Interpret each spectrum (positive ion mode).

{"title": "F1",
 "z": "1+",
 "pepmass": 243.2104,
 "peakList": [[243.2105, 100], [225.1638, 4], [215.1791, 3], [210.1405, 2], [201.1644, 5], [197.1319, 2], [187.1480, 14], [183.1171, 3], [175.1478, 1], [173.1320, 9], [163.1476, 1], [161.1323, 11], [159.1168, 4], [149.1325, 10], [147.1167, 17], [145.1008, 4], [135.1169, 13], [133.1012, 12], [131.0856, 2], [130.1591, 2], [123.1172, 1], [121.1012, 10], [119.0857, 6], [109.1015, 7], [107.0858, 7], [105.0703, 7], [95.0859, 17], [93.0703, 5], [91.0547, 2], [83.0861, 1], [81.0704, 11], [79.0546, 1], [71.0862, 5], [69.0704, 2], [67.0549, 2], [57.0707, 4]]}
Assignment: Composition C18H27+; not identified further. Confidence 1.00. Retention 321 s.
Peaks:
57.0707 C4H9+
67.0549 C5H7+
69.0704 C5H9+
71.0862 C5H11+
79.0546 C6H7+
81.0704 C6H9+
83.0861 C6H11+
91.0547 C7H7+
93.0703 C7H9+
95.0859 C7H11+
105.0703 C8H9+
107.0858 C8H11+
109.1015 C8H13+
119.0857 C9H11+
121.1012 C9H13+
123.1172 C9H15+
131.0856 C10H11+
133.1012 C10H13+
135.1169 C10H15+
145.1008 C11H13+ loss of C7H14
147.1167 C11H15+ loss of C7H12
149.1325 C11H17+ loss of C7H10
159.1168 C12H15+ loss of C6H12
161.1323 C12H17+ loss of C6H10
163.1476 C12H19+ loss of C6H8
173.1320 C13H17+ loss of C5H10
175.1478 C13H19+ loss of C5H8
187.1480 C14H19+ loss of C4H8
201.1644 C15H21+ loss of C3H6
215.1791 C16H23+ loss of C2H4
243.2105 C18H27+ (precursor)

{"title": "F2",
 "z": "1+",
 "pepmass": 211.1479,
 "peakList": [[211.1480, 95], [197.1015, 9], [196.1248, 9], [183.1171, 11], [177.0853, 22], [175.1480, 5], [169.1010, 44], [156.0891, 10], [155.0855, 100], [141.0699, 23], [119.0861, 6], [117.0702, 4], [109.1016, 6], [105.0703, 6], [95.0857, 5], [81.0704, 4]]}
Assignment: Composition C16H19+; not identified further. Confidence 0.99. Retention 323 s.
Peaks:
81.0704 C6H9+
95.0857 C7H11+
105.0703 C8H9+
109.1016 C8H13+
117.0702 C9H9+ loss of C7H10
119.0861 C9H11+ loss of C7H8
141.0699 C11H9+ loss of C5H10
155.0855 C12H11+ loss of C4H8
169.1010 C13H13+ loss of C3H6
183.1171 C14H15+ loss of C2H4
211.1480 C16H19+ (precursor)

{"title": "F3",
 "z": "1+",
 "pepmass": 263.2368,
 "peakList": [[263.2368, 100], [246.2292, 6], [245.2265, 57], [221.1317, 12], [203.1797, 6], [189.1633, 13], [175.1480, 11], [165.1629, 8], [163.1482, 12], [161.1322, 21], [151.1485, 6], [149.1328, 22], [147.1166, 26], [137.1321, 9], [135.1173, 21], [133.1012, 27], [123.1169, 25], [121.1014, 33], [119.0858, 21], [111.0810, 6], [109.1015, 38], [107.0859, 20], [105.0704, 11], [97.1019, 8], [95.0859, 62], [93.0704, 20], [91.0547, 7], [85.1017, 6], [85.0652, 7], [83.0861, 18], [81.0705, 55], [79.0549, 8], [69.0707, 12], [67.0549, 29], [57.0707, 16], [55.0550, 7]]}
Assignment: Composition C18H31O+; not identified further. Confidence 1.00. Retention 324 s.
Peaks:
55.0550 C4H7+
57.0707 C4H9+
67.0549 C5H7+
69.0707 C5H9+
79.0549 C6H7+
81.0705 C6H9+
83.0861 C6H11+
85.0652 C5H9O+
85.1017 C6H13+
91.0547 C7H7+
93.0704 C7H9+
95.0859 C7H11+
97.1019 C7H13+
105.0704 C8H9+
107.0859 C8H11+
109.1015 C8H13+
111.0810 C7H11O+
119.0858 C9H11+
121.1014 C9H13+
123.1169 C9H15+
133.1012 C10H13+
135.1173 C10H15+
137.1321 C10H17+
147.1166 C11H15+
149.1328 C11H17+
151.1485 C11H19+
161.1322 C12H17+
163.1482 C12H19+
175.1480 C13H19+ loss of C5H12O
189.1633 C14H21+ loss of C4H10O
203.1797 C15H23+ loss of C3H8O
245.2265 C18H29+ loss of H2O
263.2368 C18H31O+ (precursor)

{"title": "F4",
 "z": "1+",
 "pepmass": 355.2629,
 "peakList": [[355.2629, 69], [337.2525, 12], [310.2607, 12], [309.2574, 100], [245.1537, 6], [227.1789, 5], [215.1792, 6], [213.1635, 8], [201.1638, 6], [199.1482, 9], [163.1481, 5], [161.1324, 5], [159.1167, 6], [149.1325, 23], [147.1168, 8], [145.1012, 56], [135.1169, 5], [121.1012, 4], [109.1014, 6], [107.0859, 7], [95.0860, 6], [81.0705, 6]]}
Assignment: Composition C24H35O2+; not identified further. Confidence 1.00. Retention 325 s.
Peaks:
81.0705 C6H9+
95.0860 C7H11+
107.0859 C8H11+
109.1014 C8H13+
121.1012 C9H13+
135.1169 C10H15+
145.1012 C11H13+
147.1168 C11H15+
149.1325 C11H17+
159.1167 C12H15+
161.1324 C12H17+
163.1481 C12H19+
199.1482 C15H19+
201.1638 C15H21+
213.1635 C16H21+
215.1792 C16H23+
227.1789 C17H23+
245.1537 C16H21O2+
309.2574 C23H33+ loss of CH2O2
337.2525 C24H33O+ loss of H2O
355.2629 C24H35O2+ (precursor)

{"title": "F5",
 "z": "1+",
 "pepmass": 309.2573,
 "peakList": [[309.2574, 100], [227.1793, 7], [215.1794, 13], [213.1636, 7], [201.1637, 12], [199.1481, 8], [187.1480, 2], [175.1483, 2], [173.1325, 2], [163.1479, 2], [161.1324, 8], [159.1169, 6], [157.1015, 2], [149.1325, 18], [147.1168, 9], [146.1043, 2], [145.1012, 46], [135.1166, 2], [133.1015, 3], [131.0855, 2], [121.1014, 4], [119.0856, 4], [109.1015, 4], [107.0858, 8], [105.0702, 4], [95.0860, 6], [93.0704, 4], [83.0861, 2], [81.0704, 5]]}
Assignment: Composition C23H33+; not identified further. May be an in-source fragment. Confidence 0.95. Retention 326 s.
Peaks:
81.0704 C6H9+
83.0861 C6H11+
93.0704 C7H9+
95.0860 C7H11+
105.0702 C8H9+
107.0858 C8H11+
109.1015 C8H13+
119.0856 C9H11+
121.1014 C9H13+
131.0855 C10H11+
133.1015 C10H13+
135.1166 C10H15+
145.1012 C11H13+
147.1168 C11H15+
149.1325 C11H17+
157.1015 C12H13+
159.1169 C12H15+
161.1324 C12H17+
163.1479 C12H19+
173.1325 C13H17+
175.1483 C13H19+
187.1480 C14H19+
199.1481 C15H19+
201.1637 C15H21+
213.1636 C16H21+ loss of C7H12
215.1794 C16H23+ loss of C7H10
227.1793 C17H23+ loss of C6H10
309.2574 C23H33+ (precursor)

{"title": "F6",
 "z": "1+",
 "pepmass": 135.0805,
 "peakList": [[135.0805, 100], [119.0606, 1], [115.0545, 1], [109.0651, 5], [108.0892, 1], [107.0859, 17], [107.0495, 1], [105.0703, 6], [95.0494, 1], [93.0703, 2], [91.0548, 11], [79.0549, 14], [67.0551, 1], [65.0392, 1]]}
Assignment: Composition C9H11O+; not identified further. Confidence 1.00. Retention 329 s.
Peaks:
65.0392 C5H5+ loss of C4H6O
67.0551 C5H7+ loss of C4H4O
79.0549 C6H7+ loss of C3H4O
91.0548 C7H7+ loss of C2H4O
93.0703 C7H9+ loss of C2H2O
95.0494 C6H7O+ loss of C3H4
105.0703 C8H9+ loss of CH2O
107.0495 C7H7O+ loss of C2H4
107.0859 C8H11+ loss of CO
109.0651 C7H9O+ loss of C2H2
135.0805 C9H11O+ (precursor)

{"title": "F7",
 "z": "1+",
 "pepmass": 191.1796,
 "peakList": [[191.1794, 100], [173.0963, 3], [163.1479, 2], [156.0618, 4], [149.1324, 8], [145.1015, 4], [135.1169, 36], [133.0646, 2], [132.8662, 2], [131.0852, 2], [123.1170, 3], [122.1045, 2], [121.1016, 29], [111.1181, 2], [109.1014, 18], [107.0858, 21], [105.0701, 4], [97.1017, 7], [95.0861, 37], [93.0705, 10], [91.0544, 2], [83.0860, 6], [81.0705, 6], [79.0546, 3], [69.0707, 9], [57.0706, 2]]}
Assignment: Composition C14H23+; not identified further. Confidence 1.00. Retention 330 s.
Peaks:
57.0706 C4H9+
69.0707 C5H9+
79.0546 C6H7+
81.0705 C6H9+
83.0860 C6H11+
91.0544 C7H7+
93.0705 C7H9+ loss of C7H14
95.0861 C7H11+ loss of C7H12
97.1017 C7H13+ loss of C7H10
105.0701 C8H9+ loss of C6H14
107.0858 C8H11+ loss of C6H12
109.1014 C8H13+ loss of C6H10
121.1016 C9H13+ loss of C5H10
123.1170 C9H15+ loss of C5H8
135.1169 C10H15+ loss of C4H8
149.1324 C11H17+ loss of C3H6
163.1479 C12H19+ loss of C2H4
191.1794 C14H23+ (precursor)

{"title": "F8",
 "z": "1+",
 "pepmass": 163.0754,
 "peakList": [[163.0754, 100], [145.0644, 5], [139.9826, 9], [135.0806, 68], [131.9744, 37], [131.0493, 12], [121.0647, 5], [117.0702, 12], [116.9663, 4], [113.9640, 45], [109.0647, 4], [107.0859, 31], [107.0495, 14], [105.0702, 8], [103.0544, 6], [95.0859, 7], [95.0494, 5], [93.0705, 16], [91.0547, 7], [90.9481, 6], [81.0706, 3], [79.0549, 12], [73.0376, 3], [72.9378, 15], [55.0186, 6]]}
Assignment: Composition C10H11O2+; not identified further. Confidence 1.00. Retention 336 s.
Peaks:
55.0186 C3H3O+
79.0549 C6H7+ loss of C4H4O2
81.0706 C6H9+ loss of C4H2O2
91.0547 C7H7+ loss of C3H4O2
93.0705 C7H9+ loss of C3H2O2
95.0494 C6H7O+ loss of C4H4O
103.0544 C8H7+ loss of C2H4O2
105.0702 C8H9+ loss of C2H2O2
107.0495 C7H7O+ loss of C3H4O
107.0859 C8H11+ loss of C2O2
109.0647 C7H9O+ loss of C3H2O
117.0702 C9H9+ loss of CH2O2
121.0647 C8H9O+ loss of C2H2O
131.0493 C9H7O+ loss of CH4O
135.0806 C9H11O+ loss of CO
145.0644 C10H9O+ loss of H2O
163.0754 C10H11O2+ (precursor)

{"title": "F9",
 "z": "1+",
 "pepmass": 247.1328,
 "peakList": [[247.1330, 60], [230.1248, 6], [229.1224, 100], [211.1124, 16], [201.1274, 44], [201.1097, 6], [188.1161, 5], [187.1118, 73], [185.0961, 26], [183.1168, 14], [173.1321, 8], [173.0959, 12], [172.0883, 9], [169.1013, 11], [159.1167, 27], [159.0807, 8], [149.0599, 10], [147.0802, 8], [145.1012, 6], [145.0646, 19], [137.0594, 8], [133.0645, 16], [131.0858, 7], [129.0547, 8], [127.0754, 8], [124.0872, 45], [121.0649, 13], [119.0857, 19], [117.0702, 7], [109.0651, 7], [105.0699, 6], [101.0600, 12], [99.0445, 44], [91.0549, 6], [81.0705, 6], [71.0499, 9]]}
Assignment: Composition C15H19O3+; not identified further. Confidence 1.00. Retention 336 s.
Peaks:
71.0499 C4H7O+
81.0705 C6H9+
91.0549 C7H7+
99.0445 C5H7O2+
101.0600 C5H9O2+
105.0699 C8H9+
109.0651 C7H9O+
117.0702 C9H9+
119.0857 C9H11+
121.0649 C8H9O+
127.0754 C7H11O2+
129.0547 C6H9O3+
131.0858 C10H11+
133.0645 C9H9O+
137.0594 C8H9O2+
145.0646 C10H9O+
145.1012 C11H13+
147.0802 C10H11O+
149.0599 C9H9O2+ loss of C6H10O
159.0807 C11H11O+ loss of C4H8O2
159.1167 C12H15+ loss of C3H4O3
169.1013 C13H13+ loss of C2H6O3
173.0959 C12H13O+ loss of C3H6O2
173.1321 C13H17+ loss of C2H2O3
183.1168 C14H15+ loss of CH2O2 + H2O
185.0961 C13H13O+ loss of C2H6O2
187.1118 C13H15O+ loss of C2H4O2
201.1274 C14H17O+ loss of CH2O2
211.1124 C15H15O+ loss of 2 H2O
229.1224 C15H17O2+ loss of H2O
247.1330 C15H19O3+ (precursor)

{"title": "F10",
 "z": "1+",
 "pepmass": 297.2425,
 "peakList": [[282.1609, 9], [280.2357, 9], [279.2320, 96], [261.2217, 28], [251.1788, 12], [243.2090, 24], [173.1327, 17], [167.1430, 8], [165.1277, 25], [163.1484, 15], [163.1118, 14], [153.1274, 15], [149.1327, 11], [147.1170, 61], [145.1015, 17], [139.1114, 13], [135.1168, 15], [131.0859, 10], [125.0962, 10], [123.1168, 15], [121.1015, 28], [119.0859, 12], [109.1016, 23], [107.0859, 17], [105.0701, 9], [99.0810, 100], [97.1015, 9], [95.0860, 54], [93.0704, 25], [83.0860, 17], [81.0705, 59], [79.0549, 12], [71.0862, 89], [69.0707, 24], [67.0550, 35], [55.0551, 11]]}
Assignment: Composition C18H33O3+; not identified further. Confidence 1.00. Retention 337 s.
Peaks:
55.0551 C4H7+
67.0550 C5H7+
69.0707 C5H9+
71.0862 C5H11+
79.0549 C6H7+
81.0705 C6H9+
83.0860 C6H11+
93.0704 C7H9+
95.0860 C7H11+
97.1015 C7H13+
99.0810 C6H11O+
105.0701 C8H9+
107.0859 C8H11+
109.1016 C8H13+
119.0859 C9H11+
121.1015 C9H13+
123.1168 C9H15+
125.0962 C8H13O+
131.0859 C10H11+
135.1168 C10H15+
139.1114 C9H15O+
145.1015 C11H13+
147.1170 C11H15+
149.1327 C11H17+
153.1274 C10H17O+
163.1118 C11H15O+
163.1484 C12H19+
165.1277 C11H17O+
167.1430 C11H19O+
261.2217 C18H29O+ loss of 2 H2O
279.2320 C18H31O2+ loss of H2O

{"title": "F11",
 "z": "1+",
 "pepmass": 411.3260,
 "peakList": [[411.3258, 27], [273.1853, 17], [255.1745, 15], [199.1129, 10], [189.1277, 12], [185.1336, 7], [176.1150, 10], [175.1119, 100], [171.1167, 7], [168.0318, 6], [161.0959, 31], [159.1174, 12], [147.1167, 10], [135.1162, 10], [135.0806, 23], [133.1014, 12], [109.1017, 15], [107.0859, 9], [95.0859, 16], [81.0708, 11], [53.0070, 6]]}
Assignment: Composition C28H43O2+; not identified further. Confidence 1.00. Retention 337 s.
Peaks:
81.0708 C6H9+
95.0859 C7H11+
107.0859 C8H11+
109.1017 C8H13+
133.1014 C10H13+
135.0806 C9H11O+
135.1162 C10H15+
147.1167 C11H15+
159.1174 C12H15+
161.0959 C11H13O+
171.1167 C13H15+
175.1119 C12H15O+
185.1336 C14H17+
189.1277 C13H17O+
199.1129 C14H15O+
255.1745 C18H23O+
273.1853 C18H25O2+
411.3258 C28H43O2+ (precursor)

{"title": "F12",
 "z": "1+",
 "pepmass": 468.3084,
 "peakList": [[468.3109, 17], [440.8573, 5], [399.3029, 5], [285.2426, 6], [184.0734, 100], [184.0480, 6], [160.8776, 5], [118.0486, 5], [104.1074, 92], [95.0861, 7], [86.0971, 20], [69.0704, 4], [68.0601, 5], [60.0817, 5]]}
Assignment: [M+H]+ of LPC 14:0, C22H46NO7P (rule-based lipid annotation). Branching and the place of the chain on the backbone are not determined. Retention 339 s.
Peaks:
60.0817 C3H10N+
69.0704 C5H9+
86.0971 C5H12N+
95.0861 C7H11+
104.1074 C5H14NO+
184.0734 C5H15NO4P+
285.2426 C17H33O3+
468.3109 C22H47NO7P+ (precursor)

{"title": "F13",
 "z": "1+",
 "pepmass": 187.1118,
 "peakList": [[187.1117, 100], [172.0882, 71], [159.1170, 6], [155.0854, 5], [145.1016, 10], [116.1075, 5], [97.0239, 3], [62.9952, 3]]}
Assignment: Composition C13H15O+; not identified further. Confidence 0.92. Retention 340 s.
Peaks:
145.1016 C11H13+ loss of C2H2O
155.0854 C12H11+ loss of CH4O
159.1170 C12H15+ loss of CO
172.0882 C12H12O+•
187.1117 C13H15O+ (precursor)

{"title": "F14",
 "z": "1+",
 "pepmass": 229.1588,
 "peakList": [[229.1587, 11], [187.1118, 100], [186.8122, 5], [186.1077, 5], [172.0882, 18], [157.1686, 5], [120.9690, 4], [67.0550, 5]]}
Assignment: Composition C16H21O+; not identified further. Confidence 0.94. Retention 340 s.
Peaks:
67.0550 C5H7+
172.0882 C12H12O+•
187.1118 C13H15O+ loss of C3H6
229.1587 C16H21O+ (precursor)
Possible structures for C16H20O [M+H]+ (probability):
COc1cc2c(C)ccc(C(C)C)c2cc1C 0.22
CC(C)C1=Cc2c(ccc3c2OCCCC3)C1 0.18
3-methyl-8-propan-2-yl-1,2,3,4-tetrahydrodibenzofuran, CC1CCc2c(oc3ccc(C(C)C)cc23)C1 0.13
none of these 0.47

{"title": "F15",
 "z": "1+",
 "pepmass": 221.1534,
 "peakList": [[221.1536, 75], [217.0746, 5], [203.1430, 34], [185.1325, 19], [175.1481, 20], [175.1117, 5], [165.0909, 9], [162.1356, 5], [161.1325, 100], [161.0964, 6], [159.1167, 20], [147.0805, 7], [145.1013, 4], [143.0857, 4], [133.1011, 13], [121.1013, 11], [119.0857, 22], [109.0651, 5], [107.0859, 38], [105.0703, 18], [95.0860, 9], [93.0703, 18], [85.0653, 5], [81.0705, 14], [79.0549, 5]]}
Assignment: Likely formula C14H20O2 ([M+H]+, ion C14H21O2+). Confidence 0.86. Retention 343 s.
Peaks:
79.0549 C6H7+
81.0705 C6H9+
85.0653 C5H9O+
93.0703 C7H9+
95.0860 C7H11+
105.0703 C8H9+
107.0859 C8H11+
109.0651 C7H9O+
119.0857 C9H11+
121.1013 C9H13+
133.1011 C10H13+ loss of C4H8O2
143.0857 C11H11+ loss of C3H10O2
145.1013 C11H13+ loss of C3H8O2
147.0805 C10H11O+ loss of C4H10O
159.1167 C12H15+ loss of C2H6O2
161.0964 C11H13O+ loss of C3H8O
161.1325 C12H17+ loss of C2H4O2
165.0909 C10H13O2+ loss of C4H8
175.1117 C12H15O+ loss of C2H6O
175.1481 C13H19+ loss of CH2O2
185.1325 C14H17+ loss of 2 H2O
203.1430 C14H19O+ loss of H2O
221.1536 C14H21O2+ (precursor)

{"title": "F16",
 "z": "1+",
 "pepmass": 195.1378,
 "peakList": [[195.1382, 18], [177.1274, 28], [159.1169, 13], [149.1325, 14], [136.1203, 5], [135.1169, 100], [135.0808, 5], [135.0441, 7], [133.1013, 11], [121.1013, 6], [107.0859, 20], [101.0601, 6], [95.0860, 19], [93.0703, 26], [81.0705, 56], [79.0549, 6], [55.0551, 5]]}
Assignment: Likely formula C12H18O2 ([M+H]+, ion C12H19O2+). Confidence 0.94. Retention 343 s.
Peaks:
55.0551 C4H7+
79.0549 C6H7+
81.0705 C6H9+
93.0703 C7H9+
95.0860 C7H11+
101.0601 C5H9O2+ loss of C7H10
107.0859 C8H11+ loss of C4H8O2
121.1013 C9H13+ loss of C3H6O2
133.1013 C10H13+ loss of C2H6O2
135.0808 C9H11O+ loss of C3H8O
135.1169 C10H15+ loss of C2H4O2
149.1325 C11H17+ loss of CH2O2
159.1169 C12H15+ loss of 2 H2O
177.1274 C12H17O+ loss of H2O
195.1382 C12H19O2+ (precursor)

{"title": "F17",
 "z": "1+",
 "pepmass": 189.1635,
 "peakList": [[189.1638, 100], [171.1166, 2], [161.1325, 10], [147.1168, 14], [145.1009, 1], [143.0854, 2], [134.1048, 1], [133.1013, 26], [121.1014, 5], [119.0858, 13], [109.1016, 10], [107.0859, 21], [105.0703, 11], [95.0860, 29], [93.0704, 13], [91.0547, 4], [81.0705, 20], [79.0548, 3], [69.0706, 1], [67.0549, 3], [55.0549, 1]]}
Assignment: Composition C14H21+; not identified further. Confidence 1.00. Retention 343 s.
Peaks:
55.0549 C4H7+
67.0549 C5H7+
69.0706 C5H9+
79.0548 C6H7+
81.0705 C6H9+
91.0547 C7H7+ loss of C7H14
93.0704 C7H9+ loss of C7H12
95.0860 C7H11+ loss of C7H10
105.0703 C8H9+ loss of C6H12
107.0859 C8H11+ loss of C6H10
109.1016 C8H13+ loss of C6H8
119.0858 C9H11+ loss of C5H10
121.1014 C9H13+ loss of C5H8
133.1013 C10H13+ loss of C4H8
145.1009 C11H13+ loss of C3H8
147.1168 C11H15+ loss of C3H6
161.1325 C12H17+ loss of C2H4
189.1638 C14H21+ (precursor)

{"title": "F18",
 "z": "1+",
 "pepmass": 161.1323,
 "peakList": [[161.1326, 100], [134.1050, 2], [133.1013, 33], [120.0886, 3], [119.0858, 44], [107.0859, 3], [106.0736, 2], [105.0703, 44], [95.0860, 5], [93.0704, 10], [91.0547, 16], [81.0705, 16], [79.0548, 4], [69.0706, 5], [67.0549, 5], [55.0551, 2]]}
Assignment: Composition C12H17+; not identified further. Confidence 0.99. Retention 344 s.
Peaks:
55.0551 C4H7+
67.0549 C5H7+ loss of C7H10
69.0706 C5H9+ loss of C7H8
79.0548 C6H7+ loss of C6H10
81.0705 C6H9+ loss of C6H8
91.0547 C7H7+ loss of C5H10
93.0704 C7H9+ loss of C5H8
95.0860 C7H11+ loss of C5H6
105.0703 C8H9+ loss of C4H8
107.0859 C8H11+ loss of C4H6
119.0858 C9H11+ loss of C3H6
133.1013 C10H13+ loss of C2H4
161.1326 C12H17+ (precursor)

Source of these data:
Organism or sample type: Rattus norvegicus
MS platform: Q Exactive
Preparation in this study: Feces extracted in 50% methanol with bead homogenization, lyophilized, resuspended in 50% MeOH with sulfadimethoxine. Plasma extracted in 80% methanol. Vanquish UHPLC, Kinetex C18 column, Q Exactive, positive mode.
Treatment: control diet
Strain: Sprague Dawley
Latitude and longitude as deposited: 42.06 N, 87.67 W
Extract: methanol-water methanol-water (1:1)
Method: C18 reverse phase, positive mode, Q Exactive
Material: feces
Time: time point 2
Data set: ONR Primary - Stool and Plasma
MassIVE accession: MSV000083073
